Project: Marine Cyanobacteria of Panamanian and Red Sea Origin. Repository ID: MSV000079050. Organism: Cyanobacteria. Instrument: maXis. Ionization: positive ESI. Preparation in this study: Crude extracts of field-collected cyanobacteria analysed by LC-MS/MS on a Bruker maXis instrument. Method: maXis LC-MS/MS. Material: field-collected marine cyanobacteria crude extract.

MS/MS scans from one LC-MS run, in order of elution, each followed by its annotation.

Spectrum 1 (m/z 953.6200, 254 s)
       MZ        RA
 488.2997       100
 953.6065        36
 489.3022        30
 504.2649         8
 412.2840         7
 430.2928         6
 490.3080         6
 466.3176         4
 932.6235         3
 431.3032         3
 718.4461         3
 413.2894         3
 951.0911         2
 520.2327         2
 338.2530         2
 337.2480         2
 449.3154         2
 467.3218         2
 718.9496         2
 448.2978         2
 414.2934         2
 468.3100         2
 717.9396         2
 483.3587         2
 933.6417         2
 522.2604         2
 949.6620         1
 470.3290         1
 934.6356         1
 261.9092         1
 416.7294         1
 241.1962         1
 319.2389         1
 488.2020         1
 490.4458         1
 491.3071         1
Composition C52H86N2NaO12+; not identified further. Class: Steroids and steroid derivatives.
Chance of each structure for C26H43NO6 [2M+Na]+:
  glycocholic acid, CC(CCC(=O)NCC(=O)O)C1CCC2C3C(O)CC4CC(O)CCC4(C)C3CC(O)C12C: 0.30
  none of these: 0.70

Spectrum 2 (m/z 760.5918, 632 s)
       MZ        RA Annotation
 184.0740       100
 760.5861        27 C42H83NO8P+ precursor
 185.0766        10
 647.4489         8
 391.2742         5
 219.1612         4 C11H23O4+
 147.1168         4 C11H15+
 757.5057         4
 758.3294         3
 536.3210         3
 124.9964         3
 167.0913         3
 104.1098         3
 535.3204         3
 460.3206         3
 758.5291         3
 283.1642         3
 308.1703         3
 380.3064         3
  89.1177         2
 283.2557         2
 301.1400         2
 109.1033         2
 186.0746         2
 714.3348         2
 758.6494         2
 298.1532         2
 756.5308         2
 252.2389         2
 279.2341         2
 492.3850         2
[M+H]+ of PC 34:1, C42H82NO8P.

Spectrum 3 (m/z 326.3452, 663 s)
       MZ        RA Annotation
 326.3415       100 C21H44NO+ precursor
 256.2621        46 C16H34NO+ (C5H10 lost)
 324.3242        10
 257.2633         8
 113.0968         5 C7H13O+
 102.0966         4
C21H44NO+; most likely C21H43NO as [M+H]+. No structure assigned.

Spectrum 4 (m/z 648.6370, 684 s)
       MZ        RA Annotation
 264.2692       100 C18H34N+
 630.6179        97 C42H80NO2+ (H2O lost)
 631.6204        39
 282.2799        23 C18H36NO+
 265.2728        20
 252.2709        14 C17H34N+
 632.6253        13
 612.6050        11 C42H78NO+ (2 H2O lost)
 613.6100         8
 646.4257         7
 645.4277         6
 181.1227         5 C11H17O2+
 450.7892         5
 247.2444         4
 283.2856         4
 266.2744         4
 573.2734         4
 646.6288         3
 646.5287         3
 614.6154         3
 141.0630         3
 633.6270         3
 646.3836         3
 239.0453         3
 205.9926         3
 253.1363         3
 530.4452         3
 444.2868         3
 450.1243         3
 149.0247         3
 184.0669         3
 492.3504         3
 601.6135         3
 361.2002         2
 634.6397         2
 632.3120         2
C42H82NO3+; most likely C42H81NO3 as [M+H]+. No structure assigned. Class: Sphingolipids.

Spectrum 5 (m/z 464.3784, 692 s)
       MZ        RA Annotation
 222.1131       100 C12H16NO3+
 148.1127        25 C10H14N+
 176.1072        24 C11H14NO+
 240.1222        22 C12H18NO4+
 194.1168        17 C11H16NO2+
 121.1015        14  C9H13+
 241.1241        13 C16H17O2+
 223.1162        12
 166.1218        11 C10H16NO+
 149.0979        10 C10H13O+
 134.0941         9
 167.1057         9 C10H15O2+
 119.0754         6
 204.1040         6 C12H14NO2+
 125.0578         5
 146.1001         5
 107.0863         5  C8H11+
 133.0905         4
 338.1290         4
 181.0498         3
 122.1049         3
 143.0815         3
  96.0834         3
 105.0689         3
 195.1218         3
 139.1106         3
 168.1073         3
 205.1019         3
 224.1206         3
 106.0693         3
 131.0878         3
 177.1056         3
 334.2303         2
 352.2352         2
 461.4720         2
Composition C28H50NO4+; not identified further. Class: Fatty Acyls.

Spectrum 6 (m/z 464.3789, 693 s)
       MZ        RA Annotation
 222.1123       100 C12H16NO3+
 176.1064        45 C11H14NO+
 121.1009        42  C9H13+
 148.1121        42 C10H14N+
 194.1176        41 C11H16NO2+
 240.1233        26 C12H18NO4+
 149.0959        17 C10H13O+
 223.1160        13
 166.1227        12 C10H16NO+
 204.1005        11 C12H14NO2+
 167.1068        11 C10H15O2+
 125.0593        10 C7H9O2+
 131.0838         8 C10H11+
 167.1275         7
 195.1227         7
 177.1133         7
 134.0974         6 C9H12N+
 205.1000         6 C16H13+
 224.1192         6
 334.2372         5 C20H32NO3+
 133.0981         5
 158.0955         5 C11H12N+
 105.0689         5   C8H9+
 241.1261         5
 150.0948         5
 178.1067         4 C7H16NO4+
 139.1096         4
  93.0648         4
  80.9051         4
 162.0898         4
 273.1836         4
 402.3377         3
 209.1845         3
 284.2326         3
 150.1180         3
 202.1259         3
Composition C28H50NO4+; not identified further. Class: Fatty Acyls.

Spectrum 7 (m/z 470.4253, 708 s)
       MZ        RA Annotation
 270.2430       100 C16H32NO2+
 271.2466        24
 288.2517        13 C16H34NO3+
 298.2701        10
 470.4192         9 C28H56NO4+ precursor
 226.2142         8 C14H28NO+
 242.2090         7 C14H28NO2+
 467.3285         7
 106.0922         6
 105.0701         5   C8H9+
 316.2744         5
 289.2560         5
 282.2786         5 C18H36NO+
 452.4210         5
 468.4171         5
 227.1965         4
 272.2495         4
 468.3425         3
 468.7649         3
 433.4115         3
 455.3757         3
 468.3076         3
C28H56NO4+; most likely C28H55NO4 as [M+H]+. No structure assigned. Class: Fatty Acyls.
Chance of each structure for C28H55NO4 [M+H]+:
  2-[dodecanoyl(2-hydroxyethyl)amino]ethyl dodecanoate, CCCCCCCCCCCC(=O)OCCN(CCO)C(=O)CCCCCCCCCCC: 0.43
  2-(2-dodecanoyloxyethylamino)ethyl dodecanoate, CCCCCCCCCCCC(=O)OCCNCCOC(=O)CCCCCCCCCCC: 0.08
  none of these: 0.49

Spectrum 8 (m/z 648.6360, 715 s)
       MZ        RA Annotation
 264.2693       100 C18H34N+
 630.6155        75 C42H80NO2+ (H2O lost)
 631.6193        39
 265.2724        26
 282.2784        15 C18H36NO+
 252.2683        11 C17H34N+
 632.6224        10
 253.2717         6
 612.6080         6 C42H78NO+ (2 H2O lost)
 645.5043         5
 613.6121         5
 646.4714         3
 266.2788         3
 633.6309         3
 645.4207         2
 147.1166         2
 283.2834         2
 646.4606         2
 600.5886         2
 629.5988         2
 646.4945         2
 339.3846         1
 614.6163         1
 137.1064         1
 177.1630         1
 247.2539         1
 612.5067         1
 146.1173         1
 254.2793         1
 646.5579         1
 646.6241         1
 615.6181         1
 629.4695         1
 631.8620         1
 135.1189         1
 284.2892         1
C42H82NO3+; most likely C42H81NO3 as [M+H]+. No structure assigned. Class: Sphingolipids.

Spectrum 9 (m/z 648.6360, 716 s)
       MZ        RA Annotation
 264.2691       100 C18H34N+
 630.6195        30 C42H80NO2+ (H2O lost)
 265.2719        23
 282.2787        21 C18H36NO+
 252.2683        14 C17H34N+
 631.6208        13
 612.6019         5 C42H78NO+ (2 H2O lost)
 632.6287         5
 283.2821         3
 266.2791         3
 645.4464         2
 613.6038         2
 208.1311         2
 646.4951         2
 363.1737         2
 600.6076         2
 105.0721         1
  95.0815         1
 253.2719         1
 332.3395         1
 646.4408         1
C42H82NO3+; most likely C42H81NO3 as [M+H]+. No structure assigned. Class: Sphingolipids.

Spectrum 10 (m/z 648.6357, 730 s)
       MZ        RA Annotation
 264.2687       100 C18H34N+
 630.6182        78 C42H80NO2+ (H2O lost)
 631.6194        33
 265.2706        28
 282.2779        23 C18H36NO+
 632.6309        15
 252.2673        11 C17H34N+
 262.2501         8 C18H32N+
 645.4783         8
 612.6055         7 C42H78NO+ (2 H2O lost)
 646.4734         6
 633.6257         5
 629.6161         4
 645.5995         4
 216.1495         3
 634.6156         3
 283.2798         3
 628.5958         3
 613.6055         3
 253.2700         3
 646.6243         3
 165.1611         3
 614.5954         3
 362.2454         3
 348.2233         3
 614.6338         3
 279.1625         3
 430.3380         3
 284.2898         2
 165.0895         2
 266.2792         2
 587.3403         2
 536.4088         2
 630.4693         2
 155.0675         2
 264.1041         2
C42H82NO3+; most likely C42H81NO3 as [M+H]+. No structure assigned. Class: Sphingolipids.
